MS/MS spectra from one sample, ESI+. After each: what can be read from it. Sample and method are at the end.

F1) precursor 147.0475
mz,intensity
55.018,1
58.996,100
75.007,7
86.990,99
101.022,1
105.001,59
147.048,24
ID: Likely formula C6H10O2S ([M+H]+, ion C6H11O2S+). Retention time: 1.6 min.
Structure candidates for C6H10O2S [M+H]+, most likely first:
3-propan-2-ylsulfanylprop-2-enoic acid, CC(C)SC=CC(=O)O (0.18)
3-propylsulfanylprop-2-enoic acid, CCCSC=CC(=O)O (0.06)
other (0.76)
Peak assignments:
58.996: C2H3S+ loss of C4H8O2
86.990: C3H3OS+ loss of C3H8O
105.001: C3H5O2S+ loss of C3H6
147.048: precursor

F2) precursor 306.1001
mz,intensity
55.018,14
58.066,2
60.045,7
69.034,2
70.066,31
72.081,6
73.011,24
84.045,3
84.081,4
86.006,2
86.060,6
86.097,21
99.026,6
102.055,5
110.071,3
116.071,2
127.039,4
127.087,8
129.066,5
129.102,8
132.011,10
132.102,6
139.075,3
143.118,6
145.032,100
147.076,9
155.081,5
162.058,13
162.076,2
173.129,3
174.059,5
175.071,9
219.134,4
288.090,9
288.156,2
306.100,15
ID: Composition C12H20NO6S+; not identified further. Likely class: Carboxylic acids and derivatives. Retention time: 1.6 min.
Structure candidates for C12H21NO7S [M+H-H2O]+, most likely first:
C=CCSCC(NCC(=O)C(O)C(O)C(O)CO)C(=O)O (0.30)
C=CCSCC(NCC1(O)OCC(O)C(O)C1O)C(=O)O (0.09)
other (0.61)
Peak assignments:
55.018: C3H3O+
60.045: C2H6NO+
70.066: C4H8N+
72.081: C4H10N+
73.011: C3H5S+
84.081: C5H10N+
86.060: C4H8NO+
86.097: C5H12N+
99.026: C5H7S+
102.055: C4H8NO2+
132.011: C4H6NO2S+ loss of C8H14O4
132.102: C6H14NO2+ loss of C6H6O4S
145.032: C6H9O2S+ loss of C6H11NO4
162.058: C6H12NO2S+ loss of C6H8O4
174.059: C7H12NO2S+ loss of C5H8O4
288.090: C12H18NO5S+ loss of H2O
306.100: precursor

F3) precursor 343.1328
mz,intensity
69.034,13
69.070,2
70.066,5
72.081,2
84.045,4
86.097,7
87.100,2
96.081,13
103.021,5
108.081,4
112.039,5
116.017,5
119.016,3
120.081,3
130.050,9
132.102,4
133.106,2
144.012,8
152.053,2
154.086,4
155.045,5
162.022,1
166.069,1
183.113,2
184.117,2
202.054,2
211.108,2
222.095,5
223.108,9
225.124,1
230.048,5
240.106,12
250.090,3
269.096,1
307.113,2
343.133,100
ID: Ion formula probably C15H23N2O5S+. Retention time: 5.9 min.
Peak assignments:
69.034: C4H5O+
69.070: C5H9+
70.066: C4H8N+
72.081: C4H10N+
84.045: C4H6NO+
86.097: C5H12N+
96.081: C6H10N+
103.021: C4H7OS+
108.081: C7H10N+
112.039: C5H6NO2+
116.017: C4H6NOS+
119.016: C4H7O2S+
120.081: C8H10N+
130.050: C5H8NO3+
132.102: C6H14NO2+
144.012: C5H6NO2S+ loss of C10H17NO3
152.053: C8H10NS+ loss of C7H13NO5
154.086: C8H12NO2+ loss of C7H11NO3S
155.045: C6H7N2O3+ loss of C9H16O2S
162.022: C5H8NO3S+ loss of C10H15NO2
166.069: C9H12NS+ loss of C6H11NO5
183.113: C9H15N2O2+ loss of C6H8O3S
202.054: C8H12NO3S+ loss of C7H11NO2
211.108: C10H15N2O3+ loss of C5H8O2S
222.095: C12H16NOS+ loss of C3H7NO4
223.108: C11H15N2O3+ loss of C4H8O2S
225.124: C11H17N2O3+ loss of C4H6O2S
230.048: C9H12NO4S+ loss of C6H11NO
240.106: C12H18NO2S+ loss of C3H5NO3
250.090: C13H16NO2S+ loss of C2H7NO3
269.096: C12H17N2O3S+ loss of C3H6O2
343.133: precursor

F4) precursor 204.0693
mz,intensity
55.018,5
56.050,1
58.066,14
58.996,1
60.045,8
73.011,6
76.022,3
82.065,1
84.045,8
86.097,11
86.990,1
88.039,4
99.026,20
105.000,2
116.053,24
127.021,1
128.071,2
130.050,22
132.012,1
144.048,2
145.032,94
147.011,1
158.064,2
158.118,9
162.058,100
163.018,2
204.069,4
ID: Composition C8H14NO3S+; not identified further. Likely class: Carboxylic acids and derivatives. Retention time: 5.5 min.
Peak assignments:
55.018: C3H3O+ loss of C5H11NO2S
58.066: C3H8N+ loss of C5H6O3S
60.045: C2H6NO+ loss of C6H8O2S
73.011: C3H5S+ loss of C5H9NO3
84.045: C4H6NO+ loss of C4H8O2S
86.097: C5H12N+ loss of C3H2O3S
88.039: C3H6NO2+ loss of C5H8OS
99.026: C5H7S+ loss of C3H7NO3
116.053: C5H10NS+ loss of C3H4O3
130.050: C5H8NO3+ loss of C3H6S
145.032: C6H9O2S+ loss of C2H5NO
162.058: C6H12NO2S+ loss of C2H2O
204.069: precursor

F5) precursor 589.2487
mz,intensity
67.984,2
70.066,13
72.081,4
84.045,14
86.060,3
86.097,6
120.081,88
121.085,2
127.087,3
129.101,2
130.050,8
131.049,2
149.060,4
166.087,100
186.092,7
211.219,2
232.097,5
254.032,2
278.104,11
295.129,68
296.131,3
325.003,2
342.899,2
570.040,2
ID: Composition C28H37N4O10+; not identified further. Likely class: Carboxylic acids and derivatives. Retention time: 3.9 min.
Peak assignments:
70.066: C4H8N+
84.045: C4H6NO+
86.097: C5H12N+
120.081: C8H10N+
130.050: C5H8NO3+
149.060: C9H9O2+
166.087: C9H12NO2+
186.092: C12H12NO+
232.097: C13H14NO3+
295.129: C14H19N2O5+

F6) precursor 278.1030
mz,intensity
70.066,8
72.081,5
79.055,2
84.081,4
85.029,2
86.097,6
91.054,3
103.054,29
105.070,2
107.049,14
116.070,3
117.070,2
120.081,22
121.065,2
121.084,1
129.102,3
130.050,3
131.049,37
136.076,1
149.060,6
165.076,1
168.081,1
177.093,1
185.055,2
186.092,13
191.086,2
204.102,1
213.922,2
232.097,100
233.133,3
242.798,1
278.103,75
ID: Likely formula C14H15NO5 ([M+H]+, ion C14H16NO5+). Retention time: 3.9 min.
Structure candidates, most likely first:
O=C(O)C1CCC(=O)N1C(Cc1ccccc1)C(=O)O as [M+H]+ (in silico) (0.17)
2-[[(1R)-1-carboxy-2-phenylethyl]amino]pentanedioic acid, O=C(O)CCC(NC(Cc1ccccc1)C(=O)O)C(=O)O as [M+H-H2O]+ (0.07)
O=C(O)C1CC(=O)N(C(Cc2ccccc2)C(=O)O)C1 as [M+H]+ (0.05)
CC(=CC(=O)O)C(=O)NC(Cc1ccccc1)C(=O)O as [M+H]+ (0.04)
other (0.67)
Peak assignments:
70.066: C4H8N+
72.081: C4H10N+
84.081: C5H10N+ loss of C9H6O5
103.054: C8H7+ loss of C6H9NO5
107.049: C7H7O+ loss of C7H9NO4
120.081: C8H10N+ loss of C6H6O5
131.049: C9H7O+ loss of C5H9NO4
149.060: C9H9O2+ loss of C5H7NO3
186.092: C12H12NO+ loss of C2H4O4
232.097: C13H14NO3+ loss of CH2O2
278.103: precursor

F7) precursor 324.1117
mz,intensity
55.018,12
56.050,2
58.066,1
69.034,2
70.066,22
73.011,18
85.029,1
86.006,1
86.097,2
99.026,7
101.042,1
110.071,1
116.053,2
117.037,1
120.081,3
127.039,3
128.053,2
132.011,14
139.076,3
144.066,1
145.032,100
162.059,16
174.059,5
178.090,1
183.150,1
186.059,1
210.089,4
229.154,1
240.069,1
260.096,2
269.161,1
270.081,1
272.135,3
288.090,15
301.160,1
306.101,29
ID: Likely formula C12H21NO7S ([M+H]+, ion C12H22NO7S+). Retention time: 1.6 min.
Structure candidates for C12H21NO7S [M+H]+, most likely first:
C=CCSCC(NCC(=O)C(O)C(O)C(O)CO)C(=O)O (0.26)
C=CCSCC(NCC1(O)OCC(O)C(O)C1O)C(=O)O (0.08)
C=CCSCC(NCC1(O)OC(CO)C(O)C1O)C(=O)O (in silico) (0.03)
other (0.63)
Peak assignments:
55.018: C3H3O+
70.066: C4H8N+
73.011: C3H5S+
99.026: C5H7S+
132.011: C4H6NO2S+ loss of C8H16O5
145.032: C6H9O2S+ loss of C6H13NO5
162.059: C6H12NO2S+ loss of C6H10O5
174.059: C7H12NO2S+ loss of C5H10O5
288.090: C12H18NO5S+ loss of 2 H2O
306.101: C12H20NO6S+ loss of H2O

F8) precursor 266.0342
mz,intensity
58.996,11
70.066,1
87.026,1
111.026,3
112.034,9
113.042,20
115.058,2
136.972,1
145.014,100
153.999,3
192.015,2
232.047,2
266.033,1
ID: Composition C9H16NO2S3+; not identified further. Likely class: Carboxylic acids and derivatives. Retention time: 5.5 min.
Peak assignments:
58.996: C2H3S+
113.042: C6H9S+ loss of C3H7NO2S2
145.014: C6H9S2+ loss of C3H7NO2S
266.033: precursor

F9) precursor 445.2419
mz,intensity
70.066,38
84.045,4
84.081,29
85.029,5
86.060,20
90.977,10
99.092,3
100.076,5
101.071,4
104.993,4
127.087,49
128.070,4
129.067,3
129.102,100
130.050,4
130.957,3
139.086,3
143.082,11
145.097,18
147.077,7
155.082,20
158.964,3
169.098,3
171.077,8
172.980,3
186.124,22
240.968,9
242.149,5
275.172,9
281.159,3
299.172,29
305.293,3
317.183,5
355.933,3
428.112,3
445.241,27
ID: Likely formula C18H32N6O7 ([M+H]+, ion C18H33N6O7+). Likely class: Polypeptides. Retention time: 1.0 min.
Peak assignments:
70.066: C4H8N+
84.081: C5H10N+
85.029: C4H5O2+
86.060: C4H8NO+
100.076: C5H10NO+
127.087: C6H11N2O+
128.070: C6H10NO2+
129.102: C6H13N2O+
143.082: C6H11N2O2+
145.097: C6H13N2O2+
147.077: C5H11N2O3+
155.082: C7H11N2O2+
171.077: C7H11N2O3+
186.124: C8H16N3O2+
242.149: C11H20N3O3+
275.172: C11H23N4O4+ loss of C7H10N2O3
299.172: C13H23N4O4+ loss of C5H10N2O3
445.241: precursor

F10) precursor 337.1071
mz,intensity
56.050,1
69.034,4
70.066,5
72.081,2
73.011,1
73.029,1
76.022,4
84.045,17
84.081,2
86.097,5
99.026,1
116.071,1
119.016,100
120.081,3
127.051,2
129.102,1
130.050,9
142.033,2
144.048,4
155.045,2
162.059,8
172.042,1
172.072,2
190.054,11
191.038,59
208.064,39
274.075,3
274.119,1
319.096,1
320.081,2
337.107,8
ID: Glutamyl-S-(C4H7O2)-Cysteine, CC(CSCC(NC(=O)CCC(N)C(=O)O)C(=O)O)C(=O)O or a close isomer (C12H20N2O7S, [M+H]+). Retention time: 1.9 min.
Structure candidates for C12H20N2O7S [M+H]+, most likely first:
Glutamyl-S-(C4H7O2)-Cysteine, CC(CSCC(NC(=O)CCC(N)C(=O)O)C(=O)O)C(=O)O (0.29)
other (0.71)
Peak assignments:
70.066: C4H8N+
84.045: C4H6NO+
86.097: C5H12N+
119.016: C4H7O2S+
130.050: C5H8NO3+
162.059: C6H12NO2S+ loss of C6H9NO5
190.054: C7H12NO3S+ loss of C5H9NO4
191.038: C7H11O4S+ loss of C5H10N2O3
208.064: C7H14NO4S+ loss of C5H7NO3
337.107: precursor

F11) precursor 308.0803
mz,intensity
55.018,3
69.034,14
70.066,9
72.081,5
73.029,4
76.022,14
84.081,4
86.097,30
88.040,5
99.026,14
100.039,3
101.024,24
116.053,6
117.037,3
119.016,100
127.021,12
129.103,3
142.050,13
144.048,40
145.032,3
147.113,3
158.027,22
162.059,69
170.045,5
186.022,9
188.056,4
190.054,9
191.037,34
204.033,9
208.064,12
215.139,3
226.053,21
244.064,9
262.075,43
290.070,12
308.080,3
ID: Composition C11H18NO7S+; not identified further. Retention time: 4.1 min.
Peak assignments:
69.034: C4H5O+
70.066: C4H8N+
72.081: C4H10N+
73.029: C3H5O2+
76.022: C2H6NS+
84.081: C5H10N+
86.097: C5H12N+
88.040: C3H6NO2+
99.026: C5H7S+
101.024: C4H5O3+
116.053: C5H10NS+ loss of C6H8O7
119.016: C4H7O2S+ loss of C7H11NO5
127.021: C6H7OS+ loss of C5H11NO6
142.050: C6H8NO3+ loss of C5H10O4S
144.048: C6H10NOS+ loss of C5H8O6
158.027: C6H8NO2S+ loss of C5H10O5
162.059: C6H12NO2S+ loss of C5H6O5
170.045: C7H8NO4+ loss of C4H10O3S
186.022: C7H8NO3S+ loss of C4H10O4
188.056: C7H10NO5+ loss of C4H8O2S
190.054: C7H12NO3S+ loss of C4H6O4
191.037: C7H11O4S+ loss of C4H7NO3
204.033: C7H10NO4S+ loss of C4H8O3
208.064: C7H14NO4S+ loss of C4H4O3
226.053: C10H12NO3S+ loss of CH6O4
244.064: C10H14NO4S+ loss of CH2O2 + H2O
262.075: C10H16NO5S+ loss of CH2O2
290.070: C11H16NO6S+ loss of H2O
308.080: precursor

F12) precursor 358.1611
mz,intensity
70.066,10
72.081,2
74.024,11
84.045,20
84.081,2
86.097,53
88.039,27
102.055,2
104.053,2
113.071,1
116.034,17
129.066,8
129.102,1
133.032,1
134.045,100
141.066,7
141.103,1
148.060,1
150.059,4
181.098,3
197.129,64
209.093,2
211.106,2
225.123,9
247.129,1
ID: Likely formula C15H23N3O7 ([M+H]+, ion C15H24N3O7+). Retention time: 4.1 min.
Structure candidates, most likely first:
CC(C)CC(NC(=O)C1CCC(=O)N1)C(=O)NC(CC(=O)O)C(=O)O as [M+H]+ (in silico) (0.16)
Glu-Leu-Asp, CC(C)CC(NC(=O)C(N)CCC(=O)O)C(=O)NC(CC(=O)O)C(=O)O as [M+H-H2O]+ (0.04)
other (0.80)
Peak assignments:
70.066: C4H8N+
74.024: C2H4NO2+
84.045: C4H6NO+
86.097: C5H12N+
88.039: C3H6NO2+
116.034: C4H6NO3+
129.066: C5H9N2O2+
134.045: C4H8NO4+
141.066: C6H9N2O2+
197.129: C10H17N2O2+ loss of C5H7NO5
225.123: C11H17N2O3+ loss of C4H7NO4

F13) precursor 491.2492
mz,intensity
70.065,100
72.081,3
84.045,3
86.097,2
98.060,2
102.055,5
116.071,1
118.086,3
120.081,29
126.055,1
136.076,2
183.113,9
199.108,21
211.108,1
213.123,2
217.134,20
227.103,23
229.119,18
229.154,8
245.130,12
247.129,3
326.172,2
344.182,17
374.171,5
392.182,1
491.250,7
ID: Likely formula C24H34N4O7 ([M+H]+, ion C24H35N4O7+). Likely class: Polypeptides. Retention time: 5.3 min.
Structure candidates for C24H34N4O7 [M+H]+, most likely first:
CC(C)C(NC(=O)C(CCC(=O)O)NC(=O)C1CCCN1C(=O)C(N)Cc1ccccc1)C(=O)O (in silico) (0.23)
other (0.77)
Peak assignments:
70.065: C4H8N+
102.055: C4H8NO2+
120.081: C8H10N+
183.113: C9H15N2O2+
199.108: C9H15N2O3+
217.134: C13H17N2O+
227.103: C10H15N2O4+
229.119: C10H17N2O4+
229.154: C11H21N2O3+
344.182: C15H26N3O6+ loss of C9H9NO
374.171: C19H24N3O5+ loss of C5H11NO2
491.250: precursor

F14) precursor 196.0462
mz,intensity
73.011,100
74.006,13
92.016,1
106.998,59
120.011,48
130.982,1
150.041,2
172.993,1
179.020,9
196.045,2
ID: Likely formula C6H13NO2S2 ([M+H]+, ion C6H14NO2S2+). Likely class: Carboxylic acids and derivatives. Retention time: 2.9 min.
Structure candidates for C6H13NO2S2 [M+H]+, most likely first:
CCCSSCC(N)C(=O)O (0.46)
2-amino-3-(propan-2-yldisulfanyl)propanoic acid, CC(C)SSCC(N)C(=O)O (0.06)
other (0.48)
Peak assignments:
73.011: C3H5S+ loss of C3H9NO2S
74.006: C2H4NS+ loss of C4H10O2S
106.998: C3H7S2+ loss of C3H7NO2
120.011: C3H6NO2S+ loss of C3H8S
179.020: C6H11O2S2+ loss of NH3
196.045: precursor

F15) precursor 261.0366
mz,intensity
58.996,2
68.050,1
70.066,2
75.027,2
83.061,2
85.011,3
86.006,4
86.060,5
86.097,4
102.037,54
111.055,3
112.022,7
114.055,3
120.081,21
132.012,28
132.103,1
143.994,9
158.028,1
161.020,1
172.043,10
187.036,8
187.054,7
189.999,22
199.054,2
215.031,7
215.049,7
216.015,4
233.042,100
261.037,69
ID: Ion formula probably C9H13N2O3S2+. Retention time: 5.5 min.
Peak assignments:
86.060: C4H8NO+ loss of C5H5NO2S2
102.037: C4H8NS+ loss of C5H5NO3S
112.022: C5H6NS+ loss of C4H7NO3S
120.081: C8H10N+ loss of CH3NO3S2
132.012: C4H6NO2S+ loss of C5H7NOS
143.994: C5H6NS2+ loss of C4H7NO3
172.043: C7H10NO2S+ loss of C2H3NOS
187.036: C7H11N2S2+ loss of C2H2O3
187.054: C7H11N2O2S+ loss of C2H2OS
189.999: C6H8NO2S2+ loss of C3H5NO
215.031: C8H11N2OS2+ loss of CH2O2
215.049: C8H11N2O3S+ loss of CH2S
233.042: C8H13N2O2S2+ loss of CO
261.037: precursor

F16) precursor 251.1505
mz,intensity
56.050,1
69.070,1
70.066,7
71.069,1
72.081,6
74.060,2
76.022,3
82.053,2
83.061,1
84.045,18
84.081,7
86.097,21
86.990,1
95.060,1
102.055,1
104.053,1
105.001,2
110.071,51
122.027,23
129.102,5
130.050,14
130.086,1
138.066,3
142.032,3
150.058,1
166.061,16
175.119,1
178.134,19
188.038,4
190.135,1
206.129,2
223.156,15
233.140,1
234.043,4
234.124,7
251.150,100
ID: Composition C12H19N4O2+; not identified further. Likely class: Carboxylic acids and derivatives. Possibly formed in the source. Retention time: 1.4 min.
Peak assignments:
70.066: C4H8N+ loss of C8H11N3O2
72.081: C4H10N+ loss of C8H9N3O2
74.060: C3H8NO+ loss of C9H11N3O
84.045: C4H6NO+ loss of C8H13N3O
84.081: C5H10N+ loss of C7H9N3O2
86.097: C5H12N+ loss of C7H7N3O2
110.071: C5H8N3+ loss of C7H11NO2
129.102: C6H13N2O+ loss of C6H6N2O
138.066: C6H8N3O+ loss of C6H11NO
166.061: C7H8N3O2+ loss of C5H11N
178.134: C10H16N3+ loss of C2H3NO2
223.156: C11H19N4O+ loss of CO
234.124: C12H16N3O2+ loss of NH3
251.150: precursor

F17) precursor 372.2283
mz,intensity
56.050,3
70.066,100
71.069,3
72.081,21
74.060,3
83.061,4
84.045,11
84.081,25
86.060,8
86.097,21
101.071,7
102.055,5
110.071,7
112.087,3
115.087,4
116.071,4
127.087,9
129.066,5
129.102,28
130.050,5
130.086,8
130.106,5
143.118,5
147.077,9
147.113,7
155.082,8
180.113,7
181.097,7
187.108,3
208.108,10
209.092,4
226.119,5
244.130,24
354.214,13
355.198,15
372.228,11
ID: Level 4: C21H29N3O3 | [M+H]+. Retention time: 1.1 min.
Peak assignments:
70.066: C4H8N+
72.081: C4H10N+
84.045: C4H6NO+
84.081: C5H10N+
86.060: C4H8NO+
86.097: C5H12N+
101.071: C4H9N2O+
102.055: C4H8NO2+
110.071: C5H8N3+
127.087: C6H11N2O+
129.066: C5H9N2O2+
129.102: C6H13N2O+
130.050: C5H8NO3+
130.086: C6H12NO2+
143.118: C7H15N2O+
147.077: C5H11N2O3+
147.113: C6H15N2O2+
155.082: C7H11N2O2+
180.113: C9H14N3O+ loss of C12H16O2
181.097: C9H13N2O2+ loss of C12H17NO
208.108: C10H14N3O2+ loss of C11H16O
226.119: C10H16N3O3+ loss of C11H14
372.228: precursor

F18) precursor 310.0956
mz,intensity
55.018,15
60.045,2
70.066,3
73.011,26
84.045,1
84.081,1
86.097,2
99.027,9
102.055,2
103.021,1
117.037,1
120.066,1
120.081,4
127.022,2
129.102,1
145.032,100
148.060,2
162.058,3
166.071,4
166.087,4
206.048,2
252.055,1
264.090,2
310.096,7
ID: Composition C11H20NO7S+; not identified further. Likely class: Carboxylic acids and derivatives. Retention time: 2.1 min.
Peak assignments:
55.018: C3H3O+
73.011: C3H5S+
99.027: C5H7S+
120.081: C8H10N+ loss of C3H10O7S
145.032: C6H9O2S+ loss of C5H11NO5
166.087: C9H12NO2+ loss of C2H8O5S
310.096: precursor

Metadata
Sample origin: Bacteroides thetaiotaomicron
Instrument: Q Exactive
Run details: time: 72 h; treatment: Onions extract; method: C18 reverse phase, positive mode, Q Exactive; medium: PSB; strain: VPI-5482; extract: C18 SPE, methanol-water (1:1)
Title: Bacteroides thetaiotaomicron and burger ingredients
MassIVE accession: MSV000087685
